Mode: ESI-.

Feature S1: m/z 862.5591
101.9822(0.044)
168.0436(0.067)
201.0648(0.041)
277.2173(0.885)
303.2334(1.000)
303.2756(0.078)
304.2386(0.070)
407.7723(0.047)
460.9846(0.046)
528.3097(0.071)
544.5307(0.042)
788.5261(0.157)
Head-group and chain ions give phosphatidylcholine: PC 18:3_20:4, C46H78NO8P, [M+CH3COO]-. Retention 7.5 min. CE 30.
Peaks: 168.0436 C4H11NO4P-; 277.2173 C18H29O2-; 303.2334 C20H31O2-; 528.3097 C27H47NO7P-; 544.5307 C33H70NO4-

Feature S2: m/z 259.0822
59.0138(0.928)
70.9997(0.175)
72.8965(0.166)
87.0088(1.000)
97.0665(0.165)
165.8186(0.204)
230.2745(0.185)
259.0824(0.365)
Composition C11H15O7-; not identified further. Retention 7.5 min. CE 30.
Peaks: 59.0138 C2H3O2-; 87.0088 C3H3O3- (loss of C8H12O4); 97.0665 C6H9O- (loss of C5H6O6); 259.0824 C11H15O7- precursor

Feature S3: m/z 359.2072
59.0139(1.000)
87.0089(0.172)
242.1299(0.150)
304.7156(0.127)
Composition C18H31O7-; not identified further. Retention 7.5 min. CE 30.
Peaks: 59.0139 C2H3O2-; 87.0089 C3H3O3-

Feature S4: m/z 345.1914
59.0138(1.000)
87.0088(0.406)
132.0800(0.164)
Composition C17H29O7-; not identified further. Retention 7.6 min. CE 30.
Peaks: 59.0138 C2H3O2-; 87.0088 C3H3O3-

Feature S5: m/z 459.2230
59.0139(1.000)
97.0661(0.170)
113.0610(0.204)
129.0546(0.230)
Composition C22H35O10-; not identified further. Retention 7.6 min. CE 30.
Peaks: 59.0139 C2H3O2-; 97.0661 C6H9O-; 113.0610 C6H9O2-

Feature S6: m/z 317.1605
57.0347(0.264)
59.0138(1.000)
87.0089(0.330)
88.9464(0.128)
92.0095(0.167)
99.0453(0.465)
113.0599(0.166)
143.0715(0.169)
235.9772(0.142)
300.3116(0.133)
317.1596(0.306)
Composition C15H25O7-; not identified further. Retention 7.6 min. CE 30.
Peaks: 57.0347 C3H5O-; 59.0138 C2H3O2-; 87.0089 C3H3O3-; 99.0453 C5H7O2-; 113.0599 C6H9O2-; 143.0715 C7H11O3- (loss of C8H14O4); 317.1596 C15H25O7- precursor

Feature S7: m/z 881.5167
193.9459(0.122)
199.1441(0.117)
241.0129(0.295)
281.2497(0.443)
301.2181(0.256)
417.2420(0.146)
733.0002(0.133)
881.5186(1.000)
PI 18:1_20:5, C47H79O13P, [M-H]-; phosphatidylinositol by its class-specific fragments. Retention 7.6 min. CE 30.
Peaks: 301.2181 C20H29O2-; 417.2420 C21H38O6P-; 881.5186 C47H78O13P- precursor

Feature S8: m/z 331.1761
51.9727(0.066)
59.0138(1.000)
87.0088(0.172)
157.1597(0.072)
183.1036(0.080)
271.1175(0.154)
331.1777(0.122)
Composition C16H27O7-; not identified further. Retention 7.6 min. CE 30.
Peaks: 59.0138 C2H3O2-; 87.0088 C3H3O3-; 157.1597 C10H21O- (loss of C6H6O6); 183.1036 C10H15O3- (loss of C6H12O4); 331.1777 C16H27O7- precursor

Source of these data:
Species: Caenorhabditis elegans
MS platform: Thermo Orbitrap ID-X Tribrid
Sample: genotype: osm-8(dr170) mutant; method: negative mode lipidomics, C18; time: day 1 adult; medium: NGM plates with OP50, 51 mM NaCl; material: whole worms (day 1 adults); chromatography: Reversed phase; Thermo Accucore Vanquish C18+ UHPLC (100 x 2.1mm, 1.5um)
Study: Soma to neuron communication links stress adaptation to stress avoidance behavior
